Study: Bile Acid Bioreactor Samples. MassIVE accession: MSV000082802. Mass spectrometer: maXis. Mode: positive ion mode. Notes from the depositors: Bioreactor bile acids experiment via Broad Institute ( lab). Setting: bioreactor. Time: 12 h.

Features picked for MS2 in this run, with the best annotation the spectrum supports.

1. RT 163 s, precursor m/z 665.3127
mass 136.0746 | height 16.2 | annotation C8H10NO+
mass 201.1266 | height 4.7 | annotation C14H17O+
mass 203.1028 | height 100.0
mass 204.1062 | height 11.1
mass 207.1127 | height 5.4 | annotation C11H15N2O2+
mass 229.1186 | height 48.4
mass 230.1210 | height 5.9
mass 300.1557 | height 55.1
mass 301.1554 | height 9.9
mass 326.1692 | height 4.4
mass 366.1618 | height 7.6
mass 435.2234 | height 13.3
mass 436.2308 | height 4.7
mass 463.2193 | height 6.9
-> Ion C30H45N6O11+, likely [M+H]+ of C30H44N6O11; structure open. Confidence 0.97.
Structure candidates for C30H44N6O11 [M+H]+, most likely first: 17% CC(C)CC(N)C(=O)NC(CC(=O)O)C(=O)NC(C)C(=O)NC(Cc1ccc(O)cc1)C(=O)N1CCCC1C(=O)NC(CO)C(=O)O (in silico); 83% not listed

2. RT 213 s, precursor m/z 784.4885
mass 87.0407 | height 13.0
mass 89.0589 | height 31.2 | annotation C4H9O2+ (*CCOCCO)
mass 131.0707 | height 11.4 | annotation C6H11O3+
mass 133.0855 | height 100.0 | annotation C6H13O3+ (*CCOCCOCCO)
mass 177.1118 | height 42.0 | annotation C8H17O4+ (*CCOCCOCCOCCO)
mass 219.1195 | height 7.8
mass 221.1376 | height 24.3 | annotation C10H21O5+ (*CCOCCOCCOCCOCCO)
mass 229.1525 | height 12.2
mass 230.1155 | height 13.6 | annotation C14H16NO2+
mass 244.1307 | height 21.6
mass 245.1272 | height 9.9
mass 357.2050 | height 9.3 | annotation C22H29O4+
mass 767.4599 | height 11.4 | annotation C34H71O18+ loss of NH3
mass 784.4871 | height 23.3 | annotation C34H74NO18+ (precursor)
-> [M+NH4]+ of C34H70O18: HO-PEG17-OH, OCCOCCOCCOCCOCCOCCOCCOCCOCCOCCOCCOCCOCCOCCOCCOCCOCCO. Confidence 1.00.
Structure candidates for C34H70O18 [M+NH4]+, most likely first: 100% HO-PEG17-OH, OCCOCCOCCOCCOCCOCCOCCOCCOCCOCCOCCOCCOCCOCCOCCOCCOCCO; 0% not listed

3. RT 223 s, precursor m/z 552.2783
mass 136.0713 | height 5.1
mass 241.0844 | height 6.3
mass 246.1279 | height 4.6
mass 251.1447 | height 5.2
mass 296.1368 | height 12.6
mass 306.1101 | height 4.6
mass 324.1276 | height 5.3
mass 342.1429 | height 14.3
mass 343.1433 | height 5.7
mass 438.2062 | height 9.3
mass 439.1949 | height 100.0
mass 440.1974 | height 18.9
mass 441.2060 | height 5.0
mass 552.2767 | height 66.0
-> Ion C27H39N5NaO6+, likely [M+Na]+ of C27H39N5O6; structure open. Confidence 0.94.
Structure candidates for C27H39N5O6 [M+Na]+, most likely first: 48% CCC(C)C(NC(=O)C1CCCN1C(=O)C(Cc1ccccc1)NC(=O)C1CCCN1C(=O)CN)C(=O)O; 11% CC(C)CC(NC(=O)C1CCCN1C(=O)C(Cc1ccccc1)NC(=O)C1CCCN1C(=O)CN)C(=O)O; 41% not listed

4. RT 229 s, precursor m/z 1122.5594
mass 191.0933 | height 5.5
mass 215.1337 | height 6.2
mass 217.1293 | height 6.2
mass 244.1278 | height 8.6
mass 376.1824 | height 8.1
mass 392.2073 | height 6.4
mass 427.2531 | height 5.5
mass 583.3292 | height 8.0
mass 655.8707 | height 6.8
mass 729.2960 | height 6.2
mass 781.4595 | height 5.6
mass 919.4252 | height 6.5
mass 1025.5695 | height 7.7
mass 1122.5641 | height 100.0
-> Ion C55H77N11NaO13+, likely [M+Na]+ of C55H77N11O13; structure open. Another ion of the same compound would help confirm this. Confidence 0.92.
